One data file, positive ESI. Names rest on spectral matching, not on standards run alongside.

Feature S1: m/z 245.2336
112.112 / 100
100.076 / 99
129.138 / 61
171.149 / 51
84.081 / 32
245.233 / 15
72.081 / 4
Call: [M+H]+ of N1-acetylspermine (C12H28N4O); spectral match. CC(=O)NCCCNCCCCNCCCN. Observed at 9.3 min.
Annotated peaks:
  245.233 precursor
  171.149 C9H19N2O+ (*CCCCNCCCNC(C)=O)
  129.138 C7H17N2+ (*CCCCNCCCN)
  112.112 C7H14N+ loss of C5H15N3O
  100.076 C5H10NO+ (*CCCNC(C)=O)
  84.081 C5H10N+ loss of C7H19N3O

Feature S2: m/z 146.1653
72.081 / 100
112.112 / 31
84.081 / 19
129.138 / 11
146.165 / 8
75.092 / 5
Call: [M+H]+, C7H19N3, C(N)CCCNCCCN, spermidine [level 2]. Observed at 9.3 min.
Annotated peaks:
  146.165 precursor
  129.138 C7H17N2+ loss of NH3
  75.092 C3H11N2+ loss of C4H9N
  72.081 C4H10N+ (*CCCCN)

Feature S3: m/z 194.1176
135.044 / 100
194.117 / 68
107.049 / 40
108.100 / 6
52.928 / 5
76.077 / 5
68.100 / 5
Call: Ion formula C11H16NO2+; adduct and structure open. Confidence 0.99. Observed at 9.0 min.
Annotated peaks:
  194.117 precursor
  135.044 C8H7O2+ loss of C3H9N
  107.049 C7H7O+ loss of C4H9NO

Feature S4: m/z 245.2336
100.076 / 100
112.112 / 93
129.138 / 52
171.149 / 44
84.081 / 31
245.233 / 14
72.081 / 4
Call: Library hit: N1-acetylspermine; C12H28N4O; [M+H]+; CC(=O)NCCCNCCCCNCCCN. Observed at 8.8 min.
Annotated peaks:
  245.233 precursor
  171.149 C9H19N2O+ (*CCCCNCCCNC(C)=O)
  129.138 C7H17N2+ (*CCCCNCCCN)
  112.112 C7H14N+ loss of C5H15N3O
  100.076 C5H10NO+ (*CCCNC(C)=O)
  84.081 C5H10N+ loss of C7H19N3O

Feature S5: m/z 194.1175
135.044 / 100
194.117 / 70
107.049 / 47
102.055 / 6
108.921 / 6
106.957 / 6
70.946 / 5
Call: Ion formula C11H16NO2+; adduct and structure open. Confidence 0.99. Observed at 9.2 min.
Annotated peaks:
  194.117 precursor
  135.044 C8H7O2+ loss of C3H9N
  107.049 C7H7O+ loss of C4H9NO
  102.055 C4H8NO2+ loss of C7H8

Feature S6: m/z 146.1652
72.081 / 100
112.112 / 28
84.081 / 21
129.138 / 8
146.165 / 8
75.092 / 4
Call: Neutral formula C7H19N3 ([M+H]+); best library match spermidine, SMILES NCCCCNCCCN. Observed at 8.9 min.
Annotated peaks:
  146.165 precursor
  129.138 C7H17N2+ loss of NH3
  75.092 C3H11N2+ loss of C4H9N
  72.081 C4H10N+ (*CCCCN)

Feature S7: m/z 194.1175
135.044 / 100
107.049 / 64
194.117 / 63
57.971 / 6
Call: Ion formula C11H16NO2+; adduct and structure open. Confidence 0.99. Observed at 9.5 min.
Annotated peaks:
  194.117 precursor
  135.044 C8H7O2+ loss of C3H9N
  107.049 C7H7O+ loss of C4H9NO

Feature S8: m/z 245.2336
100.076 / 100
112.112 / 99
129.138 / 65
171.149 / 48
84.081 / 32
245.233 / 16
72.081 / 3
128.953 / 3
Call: Level 2: N1-acetylspermine | C12H28N4O | [M+H]+ | CC(=O)NCCCNCCCCNCCCN. Observed at 9.1 min.
Annotated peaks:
  245.233 precursor
  171.149 C9H19N2O+ (*CCCCNCCCNC(C)=O)
  129.138 C7H17N2+ (*CCCCNCCCN)
  112.112 C7H14N+ loss of C5H15N3O
  100.076 C5H10NO+ (*CCCNC(C)=O)
  84.081 C5H10N+ loss of C7H19N3O

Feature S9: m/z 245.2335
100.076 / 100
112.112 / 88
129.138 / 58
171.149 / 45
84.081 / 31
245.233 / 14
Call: Putatively N1-acetylspermine (C12H28N4O, [M+H]+): CC(=O)NCCCNCCCCNCCCN. Observed at 9.0 min.
Annotated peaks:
  245.233 precursor
  171.149 C9H19N2O+ (*CCCCNCCCNC(C)=O)
  129.138 C7H17N2+ (*CCCCNCCCN)
  112.112 C7H14N+ loss of C5H15N3O
  100.076 C5H10NO+ (*CCCNC(C)=O)
  84.081 C5H10N+ loss of C7H19N3O

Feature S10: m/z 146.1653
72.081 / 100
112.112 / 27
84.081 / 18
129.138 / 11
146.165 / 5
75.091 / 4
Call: spermidine, C7H19N3, [M+H]+, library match (level 2). SMILES NCCCCNCCCN. Observed at 8.9 min.
Annotated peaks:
  146.165 precursor
  129.138 C7H17N2+ loss of NH3
  75.091 C3H11N2+ loss of C4H9N
  72.081 C4H10N+ (*CCCCN)

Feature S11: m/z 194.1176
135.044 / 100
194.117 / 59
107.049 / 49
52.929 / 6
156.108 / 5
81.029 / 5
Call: Ion formula C11H16NO2+; adduct and structure open. Confidence 1.00. Observed at 9.3 min.
Annotated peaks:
  194.117 precursor
  135.044 C8H7O2+ loss of C3H9N
  107.049 C7H7O+ loss of C4H9NO

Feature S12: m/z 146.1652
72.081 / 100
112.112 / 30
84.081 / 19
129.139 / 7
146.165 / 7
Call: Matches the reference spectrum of spermidine. Formula C7H19N3, ion [M+H]+, structure NCCCCNCCCN. Observed at 9.4 min.
Annotated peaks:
  146.165 precursor
  129.139 C7H17N2+ loss of NH3
  72.081 C4H10N+ (*CCCCN)

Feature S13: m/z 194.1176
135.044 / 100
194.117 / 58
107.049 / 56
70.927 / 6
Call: Ion formula C11H16NO2+; adduct and structure open. Confidence 0.99. Observed at 8.8 min.
Annotated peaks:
  194.117 precursor
  135.044 C8H7O2+ loss of C3H9N
  107.049 C7H7O+ loss of C4H9NO

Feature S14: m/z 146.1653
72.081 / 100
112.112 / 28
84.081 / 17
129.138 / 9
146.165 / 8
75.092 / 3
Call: Putatively spermidine (C7H19N3, [M+H]+): NCCCCNCCCN. Observed at 9.1 min.
Annotated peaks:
  146.165 precursor
  129.138 C7H17N2+ loss of NH3
  75.092 C3H11N2+ loss of C4H9N
  72.081 C4H10N+ (*CCCCN)

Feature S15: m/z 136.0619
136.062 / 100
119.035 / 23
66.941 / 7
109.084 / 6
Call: Ion formula C5H6N5+; adduct and structure open. Confidence 1.00. Observed at 9.0 min.
Annotated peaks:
  136.062 precursor
  119.035 C5H3N4+ loss of NH3

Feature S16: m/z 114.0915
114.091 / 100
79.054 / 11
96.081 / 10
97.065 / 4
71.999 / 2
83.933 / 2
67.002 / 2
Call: Ion formula C6H12NO+; adduct and structure open. Confidence 1.00. Observed at 9.0 min.
Annotated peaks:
  114.091 precursor
  97.065 C6H9O+ loss of NH3
  96.081 C6H10N+ loss of H2O
  79.054 C6H7+ loss of H2O + NH3

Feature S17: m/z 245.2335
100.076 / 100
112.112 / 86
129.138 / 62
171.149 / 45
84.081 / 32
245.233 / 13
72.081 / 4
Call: [M+H]+, C12H28N4O, CC(=O)NCCCNCCCCNCCCN, N1-acetylspermine [level 2]. Observed at 9.2 min.
Annotated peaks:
  245.233 precursor
  171.149 C9H19N2O+ (*CCCCNCCCNC(C)=O)
  129.138 C7H17N2+ (*CCCCNCCCN)
  112.112 C7H14N+ loss of C5H15N3O
  100.076 C5H10NO+ (*CCCNC(C)=O)
  84.081 C5H10N+ loss of C7H19N3O

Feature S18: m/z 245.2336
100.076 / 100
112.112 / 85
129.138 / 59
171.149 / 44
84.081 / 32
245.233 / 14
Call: Neutral formula C12H28N4O ([M+H]+); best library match N1-acetylspermine, SMILES CC(=O)NCCCNCCCCNCCCN. Observed at 8.7 min.
Annotated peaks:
  245.233 precursor
  171.149 C9H19N2O+ (*CCCCNCCCNC(C)=O)
  129.138 C7H17N2+ (*CCCCNCCCN)
  112.112 C7H14N+ loss of C5H15N3O
  100.076 C5H10NO+ (*CCCNC(C)=O)
  84.081 C5H10N+ loss of C7H19N3O

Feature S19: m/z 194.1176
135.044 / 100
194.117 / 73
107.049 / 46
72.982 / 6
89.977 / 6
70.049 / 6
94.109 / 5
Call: Ion formula C11H16NO2+; adduct and structure open. Confidence 0.99. Observed at 9.4 min.
Annotated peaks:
  194.117 precursor
  135.044 C8H7O2+ loss of C3H9N
  107.049 C7H7O+ loss of C4H9NO

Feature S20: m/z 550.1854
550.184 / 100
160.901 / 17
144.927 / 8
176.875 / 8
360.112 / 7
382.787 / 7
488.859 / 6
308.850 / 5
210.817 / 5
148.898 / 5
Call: Unassigned. Observed at 9.3 min.

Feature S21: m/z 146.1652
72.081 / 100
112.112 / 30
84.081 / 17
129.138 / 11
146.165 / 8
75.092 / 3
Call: spermidine, C7H19N3, [M+H]+, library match (level 2). SMILES NCCCCNCCCN. Observed at 9.2 min.
Annotated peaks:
  146.165 precursor
  129.138 C7H17N2+ loss of NH3
  75.092 C3H11N2+ loss of C4H9N
  72.081 C4H10N+ (*CCCCN)

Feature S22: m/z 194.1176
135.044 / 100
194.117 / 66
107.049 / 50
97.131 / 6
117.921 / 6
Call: Ion formula C11H16NO2+; adduct and structure open. Confidence 0.99. Observed at 8.9 min.
Annotated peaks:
  194.117 precursor
  135.044 C8H7O2+ loss of C3H9N
  107.049 C7H7O+ loss of C4H9NO

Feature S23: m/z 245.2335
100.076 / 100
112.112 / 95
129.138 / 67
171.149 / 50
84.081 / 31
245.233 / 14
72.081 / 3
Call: C12H28N4O, seen as [M+H]+. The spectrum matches N1-acetylspermine, CC(=O)NCCCNCCCCNCCCN (MSI level 2). Observed at 9.4 min.
Annotated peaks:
  245.233 precursor
  171.149 C9H19N2O+ (*CCCCNCCCNC(C)=O)
  129.138 C7H17N2+ (*CCCCNCCCN)
  112.112 C7H14N+ loss of C5H15N3O
  100.076 C5H10NO+ (*CCCNC(C)=O)
  84.081 C5H10N+ loss of C7H19N3O

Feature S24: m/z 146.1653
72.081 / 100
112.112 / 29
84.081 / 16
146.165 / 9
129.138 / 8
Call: spermidine, C7H19N3, [M+H]+, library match (level 2). SMILES NCCCCNCCCN. Observed at 9.3 min.
Annotated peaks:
  146.165 precursor
  129.138 C7H17N2+ loss of NH3
  72.081 C4H10N+ (*CCCCN)

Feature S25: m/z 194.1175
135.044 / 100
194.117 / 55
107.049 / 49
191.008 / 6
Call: Ion formula C11H16NO2+; adduct and structure open. Confidence 0.99. Observed at 9.0 min.
Annotated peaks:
  194.117 precursor
  135.044 C8H7O2+ loss of C3H9N
  107.049 C7H7O+ loss of C4H9NO

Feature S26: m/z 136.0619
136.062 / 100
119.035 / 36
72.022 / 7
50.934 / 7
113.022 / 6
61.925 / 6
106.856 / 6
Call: Ion formula C5H6N5+; adduct and structure open. Confidence 1.00. Observed at 9.2 min.
Annotated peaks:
  136.062 precursor
  119.035 C5H3N4+ loss of NH3

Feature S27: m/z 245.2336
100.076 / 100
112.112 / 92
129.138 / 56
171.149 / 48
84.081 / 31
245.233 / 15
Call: Neutral formula C12H28N4O ([M+H]+); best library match N1-acetylspermine, SMILES CC(=O)NCCCNCCCCNCCCN. Observed at 8.9 min.
Annotated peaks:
  245.233 precursor
  171.149 C9H19N2O+ (*CCCCNCCCNC(C)=O)
  129.138 C7H17N2+ (*CCCCNCCCN)
  112.112 C7H14N+ loss of C5H15N3O
  100.076 C5H10NO+ (*CCCNC(C)=O)
  84.081 C5H10N+ loss of C7H19N3O

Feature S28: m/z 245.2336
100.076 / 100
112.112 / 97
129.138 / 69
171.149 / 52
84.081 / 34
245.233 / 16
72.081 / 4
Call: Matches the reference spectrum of N1-acetylspermine. Formula C12H28N4O, ion [M+H]+, structure CC(=O)NCCCNCCCCNCCCN. Observed at 9.3 min.
Annotated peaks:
  245.233 precursor
  171.149 C9H19N2O+ (*CCCCNCCCNC(C)=O)
  129.138 C7H17N2+ (*CCCCNCCCN)
  112.112 C7H14N+ loss of C5H15N3O
  100.076 C5H10NO+ (*CCCNC(C)=O)
  84.081 C5H10N+ loss of C7H19N3O

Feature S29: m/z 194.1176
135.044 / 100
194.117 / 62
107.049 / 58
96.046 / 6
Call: Ion formula C11H16NO2+; adduct and structure open. Confidence 0.99. Observed at 9.1 min.
Annotated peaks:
  194.117 precursor
  135.044 C8H7O2+ loss of C3H9N
  107.049 C7H7O+ loss of C4H9NO

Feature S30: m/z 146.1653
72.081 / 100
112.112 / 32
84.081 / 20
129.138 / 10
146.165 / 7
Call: spermidine, C7H19N3, [M+H]+, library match (level 2). SMILES NCCCCNCCCN. Observed at 8.8 min.
Annotated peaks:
  146.165 precursor
  129.138 C7H17N2+ loss of NH3
  72.081 C4H10N+ (*CCCCN)

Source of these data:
Mass spectrometer: Thermo Fusion
Run details: method: positive ion mode; material: metabolite standards; run type: standard
Study: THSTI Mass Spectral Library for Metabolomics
